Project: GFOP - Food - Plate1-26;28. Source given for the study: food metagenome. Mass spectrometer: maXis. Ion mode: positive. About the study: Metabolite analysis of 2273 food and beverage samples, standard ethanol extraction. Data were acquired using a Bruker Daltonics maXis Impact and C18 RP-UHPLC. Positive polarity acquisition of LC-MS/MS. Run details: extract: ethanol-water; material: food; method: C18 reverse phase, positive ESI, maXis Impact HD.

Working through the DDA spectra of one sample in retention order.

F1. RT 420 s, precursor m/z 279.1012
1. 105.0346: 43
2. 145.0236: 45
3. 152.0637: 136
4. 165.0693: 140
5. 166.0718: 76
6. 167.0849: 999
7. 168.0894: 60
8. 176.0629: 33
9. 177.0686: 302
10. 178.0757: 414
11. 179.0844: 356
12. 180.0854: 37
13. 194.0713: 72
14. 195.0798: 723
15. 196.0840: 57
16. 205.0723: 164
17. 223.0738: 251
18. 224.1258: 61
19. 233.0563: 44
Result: Composition C18H15O3+; not identified further.
Ranked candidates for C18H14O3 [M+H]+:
2-ethoxy-3-phenylnaphthalene-1,4-dione, CCOC1=C(c2ccccc2)C(=O)c2ccccc2C1=O: 29%
other: 71%
Annotated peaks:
223.0738 C15H11O2+ (C3H4O lost)
195.0798 C14H11O+ (C4H4O2 lost)
179.0844 C14H11+
177.0686 C14H9+
167.0849 C13H11+
165.0693 C13H9+

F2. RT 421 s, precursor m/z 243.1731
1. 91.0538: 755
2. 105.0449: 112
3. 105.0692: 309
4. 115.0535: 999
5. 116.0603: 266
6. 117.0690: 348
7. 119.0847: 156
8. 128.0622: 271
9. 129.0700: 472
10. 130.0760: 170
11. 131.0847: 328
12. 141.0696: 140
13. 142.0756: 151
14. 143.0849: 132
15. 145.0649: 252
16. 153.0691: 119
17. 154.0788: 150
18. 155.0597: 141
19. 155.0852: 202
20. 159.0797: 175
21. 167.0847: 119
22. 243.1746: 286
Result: Composition C17H23O+; not identified further.
Ranked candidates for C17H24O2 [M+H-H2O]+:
falcarindiol, C=CC(O)C#CC#CC(O)C=CCCCCCCC: 12%
other: 88%
Annotated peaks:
243.1746 C17H23O+ precursor
159.0797 C11H11O+ (C6H12 lost)
155.0852 C12H11+ (C5H12O lost)
145.0649 C10H9O+ (C7H14 lost)
143.0849 C11H11+
141.0696 C11H9+
131.0847 C10H11+
129.0700 C10H9+
128.0622 C10H8+•
119.0847 C9H11+
117.0690 C9H9+
115.0535 C9H7+
105.0692 C8H9+
91.0538 C7H7+

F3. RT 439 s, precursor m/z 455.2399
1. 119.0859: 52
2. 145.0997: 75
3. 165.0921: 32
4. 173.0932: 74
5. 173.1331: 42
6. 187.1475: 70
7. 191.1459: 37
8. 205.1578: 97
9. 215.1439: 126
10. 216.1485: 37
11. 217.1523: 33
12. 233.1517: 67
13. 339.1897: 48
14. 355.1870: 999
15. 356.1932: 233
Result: Ion C25H36NaO6+, likely [M+Na]+ of C25H36O6; structure open. Likely class: Prenol lipids.
Annotated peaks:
355.1870 C20H28NaO4+
205.1578 C14H21O+
187.1475 C14H19+
173.1331 C13H17+
173.0932 C10H14NaO+
119.0859 C9H11+

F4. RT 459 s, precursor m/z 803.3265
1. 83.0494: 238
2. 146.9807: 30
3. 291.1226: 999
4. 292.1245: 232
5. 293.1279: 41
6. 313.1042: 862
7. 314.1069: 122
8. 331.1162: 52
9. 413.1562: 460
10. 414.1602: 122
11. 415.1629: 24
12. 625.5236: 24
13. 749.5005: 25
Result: Composition C42H52NaO14+; not identified further. Likely class: Benzodioxoles.
Ranked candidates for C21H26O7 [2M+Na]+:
CC=C(C)C(=O)OC(C)C(OC(=O)C(C)=CC)c1cc(OC)c2c(c1)OCO2: 30%
other: 70%
Annotated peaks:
313.1042 C16H18NaO5+
291.1226 C16H19O5+
83.0494 C5H7O+

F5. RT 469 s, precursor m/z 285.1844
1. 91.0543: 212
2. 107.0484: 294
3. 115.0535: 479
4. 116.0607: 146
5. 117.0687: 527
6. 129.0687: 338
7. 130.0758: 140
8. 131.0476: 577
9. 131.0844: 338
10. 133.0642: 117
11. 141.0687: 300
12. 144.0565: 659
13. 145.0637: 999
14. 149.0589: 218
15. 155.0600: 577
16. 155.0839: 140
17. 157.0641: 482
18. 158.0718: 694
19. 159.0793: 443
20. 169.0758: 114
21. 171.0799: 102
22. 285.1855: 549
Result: Composition C19H25O2+; not identified further.
Annotated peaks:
285.1855 C19H25O2+ precursor
171.0799 C12H11O+
159.0793 C11H11O+
158.0718 C11H10O+•
157.0641 C11H9O+
149.0589 C9H9O2+
145.0637 C10H9O+
144.0565 C10H8O+•
141.0687 C11H9+
133.0642 C9H9O+
131.0844 C10H11+
129.0687 C10H9+
117.0687 C9H9+
115.0535 C9H7+
107.0484 C7H7O+
91.0543 C7H7+

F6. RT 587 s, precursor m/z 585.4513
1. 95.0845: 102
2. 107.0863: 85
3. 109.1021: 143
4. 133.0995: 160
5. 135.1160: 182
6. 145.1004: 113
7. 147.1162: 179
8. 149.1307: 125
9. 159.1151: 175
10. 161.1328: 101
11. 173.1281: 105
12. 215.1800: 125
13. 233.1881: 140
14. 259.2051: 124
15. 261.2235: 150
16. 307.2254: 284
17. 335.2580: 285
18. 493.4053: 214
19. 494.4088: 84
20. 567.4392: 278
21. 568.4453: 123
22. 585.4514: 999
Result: Composition C37H61O5+; not identified further. Likely class: Glycerolipids.
Annotated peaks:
585.4514 C37H61O5+ precursor
567.4392 C37H59O4+ (H2O lost)
493.4053 C34H53O2+ (C3H8O3 lost)
335.2580 C21H35O3+
307.2254 C19H31O3+
259.2051 C18H27O+
233.1881 C16H25O+
215.1800 C16H23+
161.1328 C12H17+
147.1162 C11H15+
145.1004 C11H13+
135.1160 C10H15+
95.0845 C7H11+

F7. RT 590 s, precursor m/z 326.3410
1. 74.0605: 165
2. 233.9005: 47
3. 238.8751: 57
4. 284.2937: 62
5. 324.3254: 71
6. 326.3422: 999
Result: Composition C21H44NO+; not identified further.
Annotated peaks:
326.3422 C21H44NO+ precursor
284.2937 C18H38NO+ (C3H6 lost)
74.0605 C3H8NO+

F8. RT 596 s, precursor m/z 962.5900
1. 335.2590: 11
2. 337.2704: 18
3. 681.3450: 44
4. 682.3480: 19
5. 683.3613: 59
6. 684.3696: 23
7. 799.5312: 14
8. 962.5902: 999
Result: Unknown.

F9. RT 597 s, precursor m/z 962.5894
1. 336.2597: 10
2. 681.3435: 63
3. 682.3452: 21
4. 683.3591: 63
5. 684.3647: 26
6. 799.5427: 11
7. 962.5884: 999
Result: Unassigned.

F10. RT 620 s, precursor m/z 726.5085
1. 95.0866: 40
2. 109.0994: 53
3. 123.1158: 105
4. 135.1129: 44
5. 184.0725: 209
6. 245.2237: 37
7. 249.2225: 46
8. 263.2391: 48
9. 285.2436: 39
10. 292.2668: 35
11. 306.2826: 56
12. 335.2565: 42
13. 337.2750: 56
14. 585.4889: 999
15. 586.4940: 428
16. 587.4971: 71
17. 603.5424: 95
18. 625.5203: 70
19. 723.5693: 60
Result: Composition C40H73NO8P+; not identified further. Likely class: Glycerophospholipids.
Annotated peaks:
585.4889 C38H65O4+
335.2565 C21H35O3+
184.0725 C5H15NO4P+
123.1158 C9H15+

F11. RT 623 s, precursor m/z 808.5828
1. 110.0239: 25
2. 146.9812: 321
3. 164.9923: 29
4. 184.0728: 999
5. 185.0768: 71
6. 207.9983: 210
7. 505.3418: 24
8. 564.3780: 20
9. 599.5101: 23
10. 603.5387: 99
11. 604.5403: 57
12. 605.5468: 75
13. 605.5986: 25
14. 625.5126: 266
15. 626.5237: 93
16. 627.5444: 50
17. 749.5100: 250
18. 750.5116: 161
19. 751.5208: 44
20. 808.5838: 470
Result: Composition C44H84NNaO8P+; not identified further. Likely class: Glycerophospholipids. Another ion of the same compound would help confirm this.
Annotated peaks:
808.5838 C44H84NNaO8P+ precursor
751.5208 C41H77NaO8P+ (C3H7N lost)
750.5116 C41H76NaO8P+•
749.5100 C41H75NaO8P+ (C3H9N lost)
207.9983 C3H8NNaO6P+
146.9812 C2H5NaO4P+

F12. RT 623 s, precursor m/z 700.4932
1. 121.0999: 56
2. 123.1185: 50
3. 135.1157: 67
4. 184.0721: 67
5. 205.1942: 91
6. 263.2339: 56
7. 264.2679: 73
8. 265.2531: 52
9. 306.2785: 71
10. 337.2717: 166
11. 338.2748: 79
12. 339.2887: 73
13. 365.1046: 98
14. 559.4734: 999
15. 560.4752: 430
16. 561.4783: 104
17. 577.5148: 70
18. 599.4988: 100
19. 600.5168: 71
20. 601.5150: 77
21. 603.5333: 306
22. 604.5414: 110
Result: Composition C38H71NO8P+; not identified further. Likely class: Glycerophospholipids.
Annotated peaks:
577.5148 C37H69O4+
559.4734 C36H63O4+
339.2887 C21H39O3+
337.2717 C21H37O3+
306.2785 C20H36NO+
265.2531 C18H33O+
264.2679 C18H34N+
205.1942 C15H25+
184.0721 C5H15NO4P+
135.1157 C10H15+
121.0999 C9H13+

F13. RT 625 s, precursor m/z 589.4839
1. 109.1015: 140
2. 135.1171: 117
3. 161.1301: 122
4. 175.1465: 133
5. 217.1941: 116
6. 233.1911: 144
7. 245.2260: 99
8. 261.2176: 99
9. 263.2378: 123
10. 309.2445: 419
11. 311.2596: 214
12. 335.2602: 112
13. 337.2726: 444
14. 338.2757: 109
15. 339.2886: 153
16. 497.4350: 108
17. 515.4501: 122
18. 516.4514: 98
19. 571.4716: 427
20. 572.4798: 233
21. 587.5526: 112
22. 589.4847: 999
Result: Ion C37H65O5+, likely [M+H]+ of C37H64O5; structure open. Likely class: Glycerolipids.
Annotated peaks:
589.4847 C37H65O5+ precursor
572.4798 C37H64O4+•
571.4716 C37H63O4+ (H2O lost)
516.4514 C34H60O3+•
497.4350 C34H57O2+ (C3H8O3 lost)
339.2886 C21H39O3+
337.2726 C21H37O3+
263.2378 C18H31O+
245.2260 C18H29+
217.1941 C16H25+
135.1171 C10H15+
109.1015 C8H13+

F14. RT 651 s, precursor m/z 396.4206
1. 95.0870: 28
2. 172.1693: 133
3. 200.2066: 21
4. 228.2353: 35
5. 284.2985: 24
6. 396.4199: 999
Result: Composition C26H54NO+; not identified further.
Ranked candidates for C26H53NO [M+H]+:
N-hexadecyldecanamide, CCCCCCCCCCCCCCCCNC(=O)CCCCCCCCC: 40%
N-dodecyltetradecanamide, CCCCCCCCCCCCCC(=O)NCCCCCCCCCCCC: 19%
CC(C)(C)CCCCCC(=O)NC(CC(C)(C)C)(CC(C)(C)C)CC(C)(C)C: 4%
N-hexadecyl-7,7-dimethyloctanamide, CCCCCCCCCCCCCCCCNC(=O)CCCCCC(C)(C)C: 3%
other: 34%
Annotated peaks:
396.4199 C26H54NO+ precursor
172.1693 C10H22NO+

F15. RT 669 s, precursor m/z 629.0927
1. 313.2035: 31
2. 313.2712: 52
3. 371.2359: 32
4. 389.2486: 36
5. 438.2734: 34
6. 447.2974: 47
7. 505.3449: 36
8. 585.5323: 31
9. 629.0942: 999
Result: Unassigned.

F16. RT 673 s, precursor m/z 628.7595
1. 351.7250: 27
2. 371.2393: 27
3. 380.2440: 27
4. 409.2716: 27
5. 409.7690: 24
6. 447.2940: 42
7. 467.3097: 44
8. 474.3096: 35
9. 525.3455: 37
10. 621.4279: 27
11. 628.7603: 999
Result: Unassigned.

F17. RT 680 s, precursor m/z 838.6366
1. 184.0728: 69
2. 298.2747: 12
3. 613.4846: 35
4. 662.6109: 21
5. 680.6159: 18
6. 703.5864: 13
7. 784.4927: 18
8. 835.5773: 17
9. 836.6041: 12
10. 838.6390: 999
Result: [M+H]+ of PC 40:4, C48H88NO8P (rule-based lipid annotation).
Annotated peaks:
838.6390 C48H89NO8P+ precursor
680.6159 C42H82NO5+
613.4846 C39H65O5+
298.2747 C18H36NO2+
184.0728 C5H15NO4P+
